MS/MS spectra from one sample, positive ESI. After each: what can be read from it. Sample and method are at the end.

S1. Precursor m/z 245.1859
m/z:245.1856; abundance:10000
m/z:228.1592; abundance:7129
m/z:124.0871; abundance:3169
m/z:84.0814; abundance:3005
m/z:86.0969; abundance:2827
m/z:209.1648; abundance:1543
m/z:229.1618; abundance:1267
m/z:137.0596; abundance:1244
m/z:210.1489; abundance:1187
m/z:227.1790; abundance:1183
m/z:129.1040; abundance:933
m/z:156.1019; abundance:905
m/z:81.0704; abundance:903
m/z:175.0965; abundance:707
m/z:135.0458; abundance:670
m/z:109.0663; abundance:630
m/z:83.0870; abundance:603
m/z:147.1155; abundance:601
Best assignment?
C12H25N2O3+; most likely C12H24N2O3 as [M+H]+. No structure assigned. Retention time: 1.3 min.
Candidates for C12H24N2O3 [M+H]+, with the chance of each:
- NCCCCNC(=O)CCCCCCC(=O)O (in silico) 0.15
- N-(6-aminohexanoyl)-6-aminohexanoic acid, NCCCCCC(=O)NCCCCCC(=O)O 0.04
- not listed 0.81
Peaks:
- 245.1856 precursor
- 228.1592 C12H22NO3+ loss of NH3
- 210.1489 C12H20NO2+ loss of H2O + NH3
- 209.1648 C12H21N2O+ loss of 2 H2O
- 156.1019 C8H14NO2+ loss of C4H11NO
- 86.0969 C5H12N+
- 84.0814 C5H10N+
- 81.0704 C6H9+

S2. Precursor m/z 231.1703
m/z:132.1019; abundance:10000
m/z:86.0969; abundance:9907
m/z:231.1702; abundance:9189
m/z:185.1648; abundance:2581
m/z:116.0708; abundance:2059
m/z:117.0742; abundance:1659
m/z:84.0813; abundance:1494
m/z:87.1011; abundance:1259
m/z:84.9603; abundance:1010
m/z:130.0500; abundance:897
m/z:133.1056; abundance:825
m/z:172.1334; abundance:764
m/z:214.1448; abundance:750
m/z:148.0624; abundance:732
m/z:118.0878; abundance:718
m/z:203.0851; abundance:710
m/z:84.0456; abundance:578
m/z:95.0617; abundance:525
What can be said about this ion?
C11H23N2O3+; most likely C11H22N2O3 as [M+H]+. No structure assigned. Class: Carboxylic acids and derivatives. Retention time: 1.4 min.
Candidates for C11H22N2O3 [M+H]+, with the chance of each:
- Valylleucine, CC(C)CC(NC(=O)C(N)C(C)C)C(=O)O 0.07
- ValylIsoleucine, CCC(C)C(NC(=O)C(N)C(C)C)C(=O)O 0.07
- Leucylvaline, CC(C)CC(N)C(=O)NC(C(=O)O)C(C)C 0.05
- CCCCNCC(=O)NC(C(=O)O)C(C)C 0.03
- 2-(5-aminopentanoylamino)-4-methylpentanoic acid, CC(C)CC(NC(=O)CCCCN)C(=O)O 0.03
- not listed 0.75
Peaks:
- 231.1702 precursor
- 214.1448 C11H20NO3+ loss of NH3
- 185.1648 C10H21N2O+ loss of CH2O2
- 172.1334 C9H18NO2+ loss of C2H5NO
- 132.1019 C6H14NO2+ loss of C5H9NO
- 130.0500 C5H8NO3+
- 116.0708 C5H10NO2+
- 86.0969 C5H12N+
- 84.0813 C5H10N+

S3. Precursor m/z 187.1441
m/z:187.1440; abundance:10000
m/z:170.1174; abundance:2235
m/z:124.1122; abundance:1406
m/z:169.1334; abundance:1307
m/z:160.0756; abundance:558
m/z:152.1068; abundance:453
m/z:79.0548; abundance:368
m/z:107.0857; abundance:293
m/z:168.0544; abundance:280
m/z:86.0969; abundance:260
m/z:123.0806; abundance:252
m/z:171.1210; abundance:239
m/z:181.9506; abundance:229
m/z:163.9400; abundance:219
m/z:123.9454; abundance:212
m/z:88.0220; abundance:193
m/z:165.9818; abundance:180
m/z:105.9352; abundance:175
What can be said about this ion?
Tentative composition C9H19N2O2+. Retention time: 1.5 min.
Peaks:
- 187.1440 precursor
- 170.1174 C9H16NO2+ loss of NH3
- 169.1334 C9H17N2O+ loss of H2O
- 152.1068 C9H14NO+ loss of H2O + NH3
- 124.1122 C8H14N+ loss of CH5NO2
- 123.0806 C8H11O+ loss of CH8N2O
- 107.0857 C8H11+ loss of CH8N2O2
- 86.0969 C5H12N+
- 79.0548 C6H7+

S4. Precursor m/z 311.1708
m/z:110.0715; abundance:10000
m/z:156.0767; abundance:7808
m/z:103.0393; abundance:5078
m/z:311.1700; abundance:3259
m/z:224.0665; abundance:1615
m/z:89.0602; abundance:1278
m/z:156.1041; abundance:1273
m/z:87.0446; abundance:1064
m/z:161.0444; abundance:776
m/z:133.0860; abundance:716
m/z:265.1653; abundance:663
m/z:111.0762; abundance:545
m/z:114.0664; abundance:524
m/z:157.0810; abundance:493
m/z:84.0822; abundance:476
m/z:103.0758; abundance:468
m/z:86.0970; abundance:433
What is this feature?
C14H23N4O4+; most likely C14H22N4O4 as [M+H]+. No structure assigned. Retention time: 1.6 min.
Candidates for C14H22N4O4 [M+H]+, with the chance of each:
- CC(C)CCNC(=O)CC(=O)NC(Cc1cnc[nH]1)C(=O)O (in silico) 0.05
- CCCCCNC(=O)CC(=O)NC(Cc1cnc[nH]1)C(=O)O (in silico) 0.05
- not listed 0.90
Peaks:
- 311.1700 precursor
- 265.1653 C13H21N4O2+ loss of CH2O2
- 224.0665 C9H10N3O4+ loss of C5H13N
- 156.0767 C6H10N3O2+
- 114.0664 C4H8N3O+
- 110.0715 C5H8N3+
- 103.0758 C5H11O2+
- 103.0393 C4H7O3+
- 87.0446 C4H7O2+
- 86.0970 C5H12N+

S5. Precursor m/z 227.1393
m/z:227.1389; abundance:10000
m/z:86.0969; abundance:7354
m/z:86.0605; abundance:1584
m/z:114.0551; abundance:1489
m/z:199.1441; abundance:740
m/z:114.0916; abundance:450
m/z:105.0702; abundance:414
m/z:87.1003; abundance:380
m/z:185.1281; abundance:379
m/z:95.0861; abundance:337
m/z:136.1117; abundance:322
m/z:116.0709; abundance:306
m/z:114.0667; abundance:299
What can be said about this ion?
C11H19N2O3+; most likely C11H18N2O3 as [M+H]+. No structure assigned. Class: Carboxylic acids and derivatives. Retention time: 1.6 min.
Candidates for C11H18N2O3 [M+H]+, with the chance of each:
- CC(C)CC1NC(=O)C2C(O)CCN2C1=O 0.25
- cyclo(L-Leu-L-4-Hyp), CC(C)CC1NC(=O)C2CC(O)CN2C1=O 0.15
- CCC(C)C1NC(=O)C2CC(O)CN2C1=O 0.06
- CCC(C)C1NC(=O)C2C(O)CCN2C1=O 0.05
- CC(C)CC1N=C(O)C2CCC(O)N2C1=O 0.05
- not listed 0.44
Peaks:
- 227.1389 precursor
- 199.1441 C10H19N2O2+ loss of CO
- 185.1281 C9H17N2O2+ loss of C2H2O
- 136.1117 C9H14N+ loss of C2H5NO3
- 116.0709 C5H10NO2+
- 114.0916 C6H12NO+
- 114.0551 C5H8NO2+
- 105.0702 C8H9+
- 95.0861 C7H11+
- 86.0969 C5H12N+
- 86.0605 C4H8NO+

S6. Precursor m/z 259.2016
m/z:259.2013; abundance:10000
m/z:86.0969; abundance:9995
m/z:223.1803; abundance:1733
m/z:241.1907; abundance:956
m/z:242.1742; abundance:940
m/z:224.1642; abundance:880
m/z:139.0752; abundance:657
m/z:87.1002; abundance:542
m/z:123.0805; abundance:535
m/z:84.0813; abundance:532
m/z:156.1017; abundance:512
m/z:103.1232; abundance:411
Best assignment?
C13H27N2O3+; most likely C13H26N2O3 as [M+H]+. No structure assigned. Retention time: 1.6 min.
Candidates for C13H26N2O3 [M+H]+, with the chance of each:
- NCCCCCNC(=O)CCCCCCC(=O)O (in silico) 0.16
- not listed 0.84
Peaks:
- 259.2013 precursor
- 241.1907 C13H25N2O2+ loss of H2O
- 224.1642 C13H22NO2+ loss of H2O + NH3
- 223.1803 C13H23N2O+ loss of 2 H2O
- 156.1017 C8H14NO2+
- 139.0752 C8H11O2+
- 123.0805 C8H11O+
- 103.1232 C5H15N2+
- 86.0969 C5H12N+
- 84.0813 C5H10N+

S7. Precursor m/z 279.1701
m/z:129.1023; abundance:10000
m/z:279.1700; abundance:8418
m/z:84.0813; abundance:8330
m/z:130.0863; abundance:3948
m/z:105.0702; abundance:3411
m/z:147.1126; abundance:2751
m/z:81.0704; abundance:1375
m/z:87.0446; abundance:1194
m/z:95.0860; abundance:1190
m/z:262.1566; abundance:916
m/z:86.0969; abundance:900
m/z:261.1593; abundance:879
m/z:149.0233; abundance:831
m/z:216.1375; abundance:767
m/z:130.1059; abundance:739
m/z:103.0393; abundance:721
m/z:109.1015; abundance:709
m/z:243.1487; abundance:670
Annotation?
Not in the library, but it fragments like a known compound (NCCCCC(NC(=O)Cc1ccccc1)C(=O)O) offset by +14.0157 = +CH2. Formula C15H22N2O3, [M+H]+. The link is tentative. Retention time: 1.7 min.
Peaks:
- 279.1700 precursor
- 261.1593 C15H21N2O2+ loss of H2O
- 243.1487 C15H19N2O+ loss of 2 H2O
- 147.1126 C6H15N2O2+
- 130.0863 C6H12NO2+
- 129.1023 C6H13N2O+
- 105.0702 C8H9+
- 84.0813 C5H10N+
- 81.0704 C6H9+

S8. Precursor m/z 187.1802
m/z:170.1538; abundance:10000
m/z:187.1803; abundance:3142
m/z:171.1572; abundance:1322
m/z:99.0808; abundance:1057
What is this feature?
C10H23N2O+; most likely C10H22N2O as [M+H]+. No structure assigned. Class: Carboximidic acids and derivatives. Retention time: 1.7 min.
Peaks:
- 187.1803 precursor
- 170.1538 C10H20NO+ loss of NH3
- 99.0808 C6H11O+ loss of C4H12N2

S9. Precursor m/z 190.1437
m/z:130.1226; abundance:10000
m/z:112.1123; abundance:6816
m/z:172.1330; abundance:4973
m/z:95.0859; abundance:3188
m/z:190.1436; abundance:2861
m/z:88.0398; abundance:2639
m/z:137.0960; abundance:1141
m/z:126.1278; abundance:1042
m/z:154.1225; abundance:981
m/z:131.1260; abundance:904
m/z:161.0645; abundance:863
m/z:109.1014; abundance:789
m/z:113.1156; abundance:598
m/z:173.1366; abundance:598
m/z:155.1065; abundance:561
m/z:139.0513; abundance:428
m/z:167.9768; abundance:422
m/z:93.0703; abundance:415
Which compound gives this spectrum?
C9H20NO3+; most likely C9H19NO3 as [M+H]+. No structure assigned. Class: Carboxylic acids and derivatives. Retention time: 1.7 min.
Candidates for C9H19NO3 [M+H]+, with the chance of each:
- CCCCCC(O)C(N)CC(=O)O (in silico) 0.13
- not listed 0.87
Peaks:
- 190.1436 precursor
- 172.1330 C9H18NO2+ loss of H2O
- 155.1065 C9H15O2+ loss of H2O + NH3
- 154.1225 C9H16NO+ loss of 2 H2O
- 137.0960 C9H13O+ loss of 2 H2O + NH3
- 130.1226 C7H16NO+ loss of C2H4O2
- 126.1278 C8H16N+ loss of CH2O2 + H2O
- 112.1123 C7H14N+ loss of C2H6O3
- 109.1014 C8H13+ loss of CH7NO3
- 95.0859 C7H11+ loss of C2H9NO3
- 93.0703 C7H9+ loss of C2H11NO3
- 88.0398 C3H6NO2+

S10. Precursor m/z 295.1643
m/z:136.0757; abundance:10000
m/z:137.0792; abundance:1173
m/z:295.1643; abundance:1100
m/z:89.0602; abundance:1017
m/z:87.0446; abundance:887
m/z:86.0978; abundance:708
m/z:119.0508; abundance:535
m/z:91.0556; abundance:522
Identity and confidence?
Tentative: H-Tyr-Leu-OH (C15H22N2O4, [M+H]+), C(C(C)C)C(NC(=O)C(N)Cc1ccc(O)cc1)C(=O)O, or a close isomer. Could also be H-Tyr-Ile-OH (CCC(C)C(NC(=O)C(N)Cc1ccc(O)cc1)C(=O)O). Retention time: 1.8 min.
Peaks:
- 295.1643 precursor
- 136.0757 C8H10NO+

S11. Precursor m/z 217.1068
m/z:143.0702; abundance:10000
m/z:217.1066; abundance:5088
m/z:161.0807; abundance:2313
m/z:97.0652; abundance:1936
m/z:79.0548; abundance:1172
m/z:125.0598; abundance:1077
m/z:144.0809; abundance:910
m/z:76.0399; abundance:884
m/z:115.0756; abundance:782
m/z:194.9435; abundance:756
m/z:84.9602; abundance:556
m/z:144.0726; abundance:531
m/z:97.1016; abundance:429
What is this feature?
Tentative composition C10H17O5+. Retention time: 1.8 min.
Peaks:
- 217.1066 precursor
- 161.0807 C7H13O4+ loss of C3H4O
- 143.0702 C7H11O3+ loss of C3H6O2
- 125.0598 C7H9O2+ loss of C3H8O3
- 115.0756 C6H11O2+
- 97.1016 C7H13+
- 97.0652 C6H9O+
- 79.0548 C6H7+

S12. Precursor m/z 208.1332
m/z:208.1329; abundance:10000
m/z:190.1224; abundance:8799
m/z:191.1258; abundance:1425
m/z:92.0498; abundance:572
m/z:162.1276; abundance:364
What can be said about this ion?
Ion formula C12H18NO2+; adduct and structure open. Class: Pyridines and derivatives. Retention time: 1.8 min.
Peaks:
- 208.1329 precursor
- 190.1224 C12H16NO+ loss of H2O
- 162.1276 C11H16N+ loss of CH2O2
- 92.0498 C6H6N+

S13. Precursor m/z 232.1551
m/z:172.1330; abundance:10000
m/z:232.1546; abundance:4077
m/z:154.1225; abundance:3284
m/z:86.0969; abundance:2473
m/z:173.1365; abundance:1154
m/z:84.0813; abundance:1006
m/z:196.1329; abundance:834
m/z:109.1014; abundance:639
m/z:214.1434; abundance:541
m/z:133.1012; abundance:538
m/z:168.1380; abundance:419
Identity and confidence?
Ion formula C11H22NO4+; adduct and structure open. Retention time: 1.9 min.
Peaks:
- 232.1546 precursor
- 214.1434 C11H20NO3+ loss of H2O
- 196.1329 C11H18NO2+ loss of 2 H2O
- 172.1330 C9H18NO2+ loss of C2H4O2
- 168.1380 C10H18NO+ loss of CH2O2 + H2O
- 154.1225 C9H16NO+ loss of C2H6O3
- 109.1014 C8H13+
- 86.0969 C5H12N+
- 84.0813 C5H10N+

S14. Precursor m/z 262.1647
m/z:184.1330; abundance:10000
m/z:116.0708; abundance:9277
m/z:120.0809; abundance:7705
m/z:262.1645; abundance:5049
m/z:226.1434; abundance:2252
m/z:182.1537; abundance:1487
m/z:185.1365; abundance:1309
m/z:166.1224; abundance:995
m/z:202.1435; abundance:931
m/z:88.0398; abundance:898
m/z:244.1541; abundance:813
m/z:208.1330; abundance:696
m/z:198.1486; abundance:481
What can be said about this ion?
C12H24NO5+; most likely C12H23NO5 as [M+H]+. No structure assigned. Retention time: 1.9 min.
Peaks:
- 262.1645 precursor
- 244.1541 C12H22NO4+ loss of H2O
- 226.1434 C12H20NO3+ loss of 2 H2O
- 208.1330 C12H18NO2+ loss of 3 H2O
- 202.1435 C10H20NO3+ loss of C2H4O2
- 198.1486 C11H20NO2+ loss of CH2O2 + H2O
- 184.1330 C10H18NO2+ loss of C2H6O3
- 182.1537 C11H20NO+ loss of CH4O4
- 166.1224 C10H16NO+ loss of C2H8O4
- 120.0809 C8H10N+
- 116.0708 C5H10NO2+
- 88.0398 C3H6NO2+

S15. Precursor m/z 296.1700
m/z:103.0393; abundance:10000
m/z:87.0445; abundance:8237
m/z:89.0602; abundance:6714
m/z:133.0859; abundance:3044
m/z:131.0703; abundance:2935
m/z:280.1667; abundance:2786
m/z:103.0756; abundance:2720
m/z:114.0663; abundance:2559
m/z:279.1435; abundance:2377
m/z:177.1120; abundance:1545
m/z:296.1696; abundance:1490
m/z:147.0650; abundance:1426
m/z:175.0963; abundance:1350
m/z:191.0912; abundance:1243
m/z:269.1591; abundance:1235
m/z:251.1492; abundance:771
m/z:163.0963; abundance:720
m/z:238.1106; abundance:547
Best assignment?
C12H26NO7+; most likely C12H22O7 as [M+NH4]+. No structure assigned. Retention time: 1.9 min.
Candidates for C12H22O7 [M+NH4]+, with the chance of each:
- 1,4,7,10,13,16-hexaoxacyclooctadecan-2-one, O=C1COCCOCCOCCOCCOCCO1 0.49
- not listed 0.51
Peaks:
- 296.1696 precursor
- 279.1435 C12H23O7+ loss of NH3
- 269.1591 C11H25O7+ loss of HCN
- 251.1492 C11H23O6+ loss of CH3NO
- 191.0912 C8H15O5+
- 177.1120 C8H17O4+
- 175.0963 C8H15O4+
- 163.0963 C7H15O4+
- 147.0650 C6H11O4+
- 131.0703 C6H11O3+
- 103.0756 C5H11O2+
- 103.0393 C4H7O3+
- 89.0602 C4H9O2+
- 87.0445 C4H7O2+

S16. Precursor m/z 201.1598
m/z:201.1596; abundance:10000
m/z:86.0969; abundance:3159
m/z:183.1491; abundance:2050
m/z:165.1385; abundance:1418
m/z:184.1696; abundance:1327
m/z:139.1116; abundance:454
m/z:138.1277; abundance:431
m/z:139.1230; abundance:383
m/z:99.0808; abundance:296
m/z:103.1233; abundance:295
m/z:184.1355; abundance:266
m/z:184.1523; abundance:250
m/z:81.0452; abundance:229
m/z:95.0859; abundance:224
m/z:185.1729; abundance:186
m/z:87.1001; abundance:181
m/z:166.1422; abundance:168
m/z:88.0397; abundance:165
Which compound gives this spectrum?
Ion formula C10H21N2O2+; adduct and structure open. Retention time: 2.0 min.
Peaks:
- 201.1596 precursor
- 183.1491 C10H19N2O+ loss of H2O
- 165.1385 C10H17N2+ loss of 2 H2O
- 139.1230 C8H15N2+ loss of C2H6O2
- 139.1116 C9H15O+ loss of CH6N2O
- 138.1277 C9H16N+ loss of CH5NO2
- 103.1233 C5H15N2+ loss of C5H6O2
- 99.0808 C6H11O+
- 95.0859 C7H11+
- 88.0397 C3H6NO2+
- 86.0969 C5H12N+
- 81.0452 C4H5N2+

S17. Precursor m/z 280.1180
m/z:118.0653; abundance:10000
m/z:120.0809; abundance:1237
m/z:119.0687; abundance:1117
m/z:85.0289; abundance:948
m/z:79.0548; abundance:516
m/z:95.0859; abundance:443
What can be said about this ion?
C14H18NO5+; most likely C14H17NO5 as [M+H]+. No structure assigned. Retention time: 2.0 min.
Candidates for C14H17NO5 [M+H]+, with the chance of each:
- iglu#1, OCC1OC(n2ccc3ccccc32)C(O)C(O)C1O 0.53
- not listed 0.47
Peaks:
- 120.0809 C8H10N+
- 118.0653 C8H8N+
- 95.0859 C7H11+
- 85.0289 C4H5O2+
- 79.0548 C6H7+

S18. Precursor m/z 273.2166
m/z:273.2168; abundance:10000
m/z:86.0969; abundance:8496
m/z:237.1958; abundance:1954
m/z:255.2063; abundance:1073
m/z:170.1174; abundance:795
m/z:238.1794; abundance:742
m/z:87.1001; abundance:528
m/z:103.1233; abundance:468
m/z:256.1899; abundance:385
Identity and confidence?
C14H29N2O3+; most likely C14H28N2O3 as [M+H]+. No structure assigned. Class: Fatty Acyls. Retention time: 2.1 min.
Candidates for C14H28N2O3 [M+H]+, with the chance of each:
- NCCCCCNC(=O)CCCCCCCC(=O)O (in silico) 0.20
- not listed 0.80
Peaks:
- 273.2168 precursor
- 256.1899 C14H26NO3+ loss of NH3
- 255.2063 C14H27N2O2+ loss of H2O
- 238.1794 C14H24NO2+ loss of H2O + NH3
- 237.1958 C14H25N2O+ loss of 2 H2O
- 170.1174 C9H16NO2+
- 103.1233 C5H15N2+
- 86.0969 C5H12N+

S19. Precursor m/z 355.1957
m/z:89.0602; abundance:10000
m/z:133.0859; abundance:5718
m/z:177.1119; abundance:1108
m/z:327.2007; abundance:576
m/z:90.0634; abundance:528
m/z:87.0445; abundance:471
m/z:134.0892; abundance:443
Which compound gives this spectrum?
Ion formula C15H31O9+; adduct and structure open. Another ion of the same compound would help confirm this. Retention time: 2.1 min.
Peaks:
- 327.2007 C14H31O8+ loss of CO
- 177.1119 C8H17O4+
- 89.0602 C4H9O2+
- 87.0445 C4H7O2+

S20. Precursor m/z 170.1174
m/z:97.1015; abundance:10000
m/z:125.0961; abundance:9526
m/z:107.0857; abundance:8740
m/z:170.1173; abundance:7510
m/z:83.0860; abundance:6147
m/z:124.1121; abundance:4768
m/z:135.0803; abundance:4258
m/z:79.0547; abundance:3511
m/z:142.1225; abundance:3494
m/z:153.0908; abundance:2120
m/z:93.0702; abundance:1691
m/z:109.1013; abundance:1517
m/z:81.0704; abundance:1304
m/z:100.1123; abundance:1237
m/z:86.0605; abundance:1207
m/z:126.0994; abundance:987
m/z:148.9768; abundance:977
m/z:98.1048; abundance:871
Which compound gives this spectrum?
Ion formula C9H16NO2+; adduct and structure open. Retention time: 2.1 min.
Candidates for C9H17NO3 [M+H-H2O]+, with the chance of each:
- 9-amino-9-oxononanoic acid, NC(=O)CCCCCCCC(=O)O 0.10
- not listed 0.90
Peaks:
- 170.1173 precursor
- 153.0908 C9H13O2+ loss of NH3
- 142.1225 C8H16NO+ loss of CO
- 135.0803 C9H11O+ loss of H2O + NH3
- 125.0961 C8H13O+ loss of CH3NO
- 124.1121 C8H14N+ loss of CH2O2
- 109.1013 C8H13+ loss of CH3NO2
- 107.0857 C8H11+ loss of CH5NO2
- 100.1123 C6H14N+ loss of C3H2O2
- 97.1015 C7H13+ loss of C2H3NO2
- 93.0702 C7H9+ loss of C2H7NO2
- 86.0605 C4H8NO+ loss of C5H8O
- 83.0860 C6H11+ loss of C3H5NO2
- 81.0704 C6H9+ loss of C3H7NO2
- 79.0547 C6H7+ loss of C3H9NO2

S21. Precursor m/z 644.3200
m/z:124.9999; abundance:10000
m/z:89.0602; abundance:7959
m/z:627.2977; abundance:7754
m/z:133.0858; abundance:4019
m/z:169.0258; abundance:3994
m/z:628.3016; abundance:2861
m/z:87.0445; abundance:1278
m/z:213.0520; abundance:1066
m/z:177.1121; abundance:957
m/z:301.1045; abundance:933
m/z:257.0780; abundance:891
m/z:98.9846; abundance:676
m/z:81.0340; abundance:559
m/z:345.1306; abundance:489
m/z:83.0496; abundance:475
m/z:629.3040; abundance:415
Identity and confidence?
C24H55NO16P+; most likely C24H51O16P as [M+NH4]+. No structure assigned. Class: Organic phosphoric acids and derivatives. Retention time: 2.1 min.
Candidates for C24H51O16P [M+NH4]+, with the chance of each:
- O=P(O)(O)OCCOCCOCCOCCOCCOCCOCCOCCOCCOCCOCCOCCO (in silico) 0.06
- O=P(O)(OCCOCCOCCOCCOCCOCCO)OCCOCCOCCOCCOCCOCCO (in silico) 0.04
- not listed 0.90
Peaks:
- 627.2977 C24H52O16P+ loss of NH3
- 345.1306 C12H26O9P+
- 301.1045 C10H22O8P+
- 257.0780 C8H18O7P+
- 213.0520 C6H14O6P+
- 177.1121 C8H17O4+
- 169.0258 C4H10O5P+
- 124.9999 C2H6O4P+
- 98.9846 H4O4P+
- 89.0602 C4H9O2+
- 87.0445 C4H7O2+
- 83.0496 C5H7O+
- 81.0340 C5H5O+

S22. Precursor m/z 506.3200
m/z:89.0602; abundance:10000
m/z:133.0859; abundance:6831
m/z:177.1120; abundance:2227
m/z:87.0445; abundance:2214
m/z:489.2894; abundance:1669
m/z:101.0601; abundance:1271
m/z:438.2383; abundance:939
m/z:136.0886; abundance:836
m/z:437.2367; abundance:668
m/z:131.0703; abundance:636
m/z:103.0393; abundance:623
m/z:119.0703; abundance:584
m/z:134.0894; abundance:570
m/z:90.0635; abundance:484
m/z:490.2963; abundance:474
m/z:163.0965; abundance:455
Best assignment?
C21H48NO12+; most likely C21H44O12 as [M+NH4]+. No structure assigned. Retention time: 2.1 min.
Candidates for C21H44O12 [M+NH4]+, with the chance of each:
- OCCOCCOCCOCCOCCOCC(O)COCCOCCOCCOCCO (in silico) 0.06
- OCCOCCOCCOCCOCCOCCOCC(O)COCCOCCOCCO (in silico) 0.06
- not listed 0.88
Peaks:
- 489.2894 C21H45O12+ loss of NH3
- 177.1120 C8H17O4+
- 163.0965 C7H15O4+
- 131.0703 C6H11O3+
- 119.0703 C5H11O3+
- 103.0393 C4H7O3+
- 101.0601 C5H9O2+
- 89.0602 C4H9O2+
- 87.0445 C4H7O2+

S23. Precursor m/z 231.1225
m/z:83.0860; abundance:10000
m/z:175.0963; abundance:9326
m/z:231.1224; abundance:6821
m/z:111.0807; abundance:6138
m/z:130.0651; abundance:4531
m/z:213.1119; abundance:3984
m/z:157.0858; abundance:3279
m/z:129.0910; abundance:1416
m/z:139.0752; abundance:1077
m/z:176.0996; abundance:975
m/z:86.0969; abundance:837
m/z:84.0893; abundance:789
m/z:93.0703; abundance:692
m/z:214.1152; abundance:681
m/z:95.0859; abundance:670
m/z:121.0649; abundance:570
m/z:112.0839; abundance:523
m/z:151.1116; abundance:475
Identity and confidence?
C11H19O5+; most likely C11H18O5 as [M+H]+. No structure assigned. Retention time: 2.2 min.
Candidates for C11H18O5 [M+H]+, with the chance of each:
- 8-(oxiran-2-ylmethoxy)-8-oxooctanoic acid, O=C(O)CCCCCCC(=O)OCC1CO1 0.23
- not listed 0.77
Peaks:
- 231.1224 precursor
- 213.1119 C11H17O4+ loss of H2O
- 175.0963 C8H15O4+ loss of C3H4O
- 157.0858 C8H13O3+ loss of C3H6O2
- 151.1116 C10H15O+ loss of CH4O4
- 139.0752 C8H11O2+ loss of C3H8O3
- 129.0910 C7H13O2+
- 121.0649 C8H9O+
- 111.0807 C7H11O+
- 95.0859 C7H11+
- 93.0703 C7H9+
- 83.0860 C6H11+

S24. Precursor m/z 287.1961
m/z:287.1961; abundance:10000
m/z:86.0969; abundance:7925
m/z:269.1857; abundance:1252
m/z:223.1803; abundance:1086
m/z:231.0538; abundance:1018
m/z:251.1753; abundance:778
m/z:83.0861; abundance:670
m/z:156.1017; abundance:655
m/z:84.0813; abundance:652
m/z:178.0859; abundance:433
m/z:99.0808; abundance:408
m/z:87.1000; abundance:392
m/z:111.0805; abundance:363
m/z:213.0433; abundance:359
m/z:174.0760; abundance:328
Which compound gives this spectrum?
C14H27N2O4+; most likely C14H26N2O4 as [M+H]+. No structure assigned. Retention time: 2.2 min.
Peaks:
- 287.1961 precursor
- 269.1857 C14H25N2O3+ loss of H2O
- 251.1753 C14H23N2O2+ loss of 2 H2O
- 223.1803 C13H23N2O+ loss of CH2O2 + H2O
- 174.0760 C7H12NO4+
- 156.1017 C8H14NO2+
- 111.0805 C7H11O+
- 99.0808 C6H11O+
- 86.0969 C5H12N+
- 84.0813 C5H10N+
- 83.0861 C6H11+

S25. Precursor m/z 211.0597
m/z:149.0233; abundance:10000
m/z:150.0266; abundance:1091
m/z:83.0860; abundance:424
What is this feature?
Ion formula C10H11O5+; adduct and structure open. Retention time: 2.3 min.
Peaks:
- 149.0233 C8H5O3+ loss of C2H6O2

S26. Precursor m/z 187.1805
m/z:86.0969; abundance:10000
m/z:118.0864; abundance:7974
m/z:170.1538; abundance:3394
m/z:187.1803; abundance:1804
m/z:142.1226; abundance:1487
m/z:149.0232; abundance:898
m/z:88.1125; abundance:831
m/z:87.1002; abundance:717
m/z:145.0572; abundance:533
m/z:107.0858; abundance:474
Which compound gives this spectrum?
C10H23N2O+; most likely C10H22N2O as [M+H]+. No structure assigned. Retention time: 2.3 min.
Candidates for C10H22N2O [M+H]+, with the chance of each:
- C5:0 Cadaverine, CCCCC(=O)NCCCCCN (in silico) 0.10
- not listed 0.90
Peaks:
- 187.1803 precursor
- 170.1538 C10H20NO+ loss of NH3
- 142.1226 C8H16NO+ loss of C2H7N
- 88.1125 C5H14N+ loss of C5H9NO
- 86.0969 C5H12N+

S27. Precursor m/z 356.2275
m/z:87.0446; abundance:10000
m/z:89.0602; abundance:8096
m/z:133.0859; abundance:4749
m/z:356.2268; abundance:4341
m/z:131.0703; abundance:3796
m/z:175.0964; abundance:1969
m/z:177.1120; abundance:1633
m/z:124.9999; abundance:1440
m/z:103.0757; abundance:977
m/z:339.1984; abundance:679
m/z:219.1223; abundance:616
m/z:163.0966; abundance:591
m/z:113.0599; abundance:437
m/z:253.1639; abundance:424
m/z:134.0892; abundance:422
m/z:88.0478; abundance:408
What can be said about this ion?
C15H34NO8+; most likely C15H30O8 as [M+NH4]+. No structure assigned. Retention time: 2.3 min.
Candidates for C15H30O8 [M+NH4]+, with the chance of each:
- COCCOCCOCCOCCOCCOCCC(=O)OC 0.40
- COCCOCCOCCOCCOCCOCCOCC=O 0.04
- not listed 0.56
Peaks:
- 356.2268 precursor
- 253.1639 C11H25O6+
- 177.1120 C8H17O4+
- 175.0964 C8H15O4+
- 163.0966 C7H15O4+
- 131.0703 C6H11O3+
- 113.0599 C6H9O2+
- 103.0757 C5H11O2+
- 89.0602 C4H9O2+
- 87.0446 C4H7O2+

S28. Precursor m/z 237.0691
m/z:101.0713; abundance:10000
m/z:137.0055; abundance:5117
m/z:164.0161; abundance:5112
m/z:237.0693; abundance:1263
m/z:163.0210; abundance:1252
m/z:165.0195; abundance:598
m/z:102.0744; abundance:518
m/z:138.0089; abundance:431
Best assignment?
Tentative composition C11H13N2O2S+. Retention time: 2.3 min.
Peaks:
- 237.0693 precursor
- 164.0161 C8H6NOS+ loss of C3H7NO
- 163.0210 C9H7OS+ loss of C2H6N2O
- 137.0055 C7H5OS+
- 101.0713 C4H9N2O+

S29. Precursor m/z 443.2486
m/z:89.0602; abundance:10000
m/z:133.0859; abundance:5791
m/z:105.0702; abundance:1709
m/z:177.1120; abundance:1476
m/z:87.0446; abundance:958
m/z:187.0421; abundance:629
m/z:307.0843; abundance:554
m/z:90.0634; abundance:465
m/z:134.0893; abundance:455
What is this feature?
C19H39O11+; most likely C19H38O11 as [M+H]+. No structure assigned. Class: Carboxylic acids and derivatives. Retention time: 2.4 min.
Candidates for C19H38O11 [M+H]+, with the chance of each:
- O=C(O)CCOCCOCCOCCOCCOCCOCCOCCOCCO 0.17
- O=COCCOCCOCCOCCOCCOCCOCCOCCOCCO (in silico) 0.14
- COC(=O)COCCOCCOCCOCCOCCOCCOCCOCCO 0.03
- not listed 0.66
Peaks:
- 177.1120 C8H17O4+
- 105.0702 C8H9+
- 89.0602 C4H9O2+
- 87.0446 C4H7O2+

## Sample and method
Organism or sample type: Homo sapiens
Mass spectrometer: Q Exactive
Preparation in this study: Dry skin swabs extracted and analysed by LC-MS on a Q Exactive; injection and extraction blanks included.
Sample: clinical group: post rupture; material: skin swab, left hip (dry swab); time: 14 days since placement
Data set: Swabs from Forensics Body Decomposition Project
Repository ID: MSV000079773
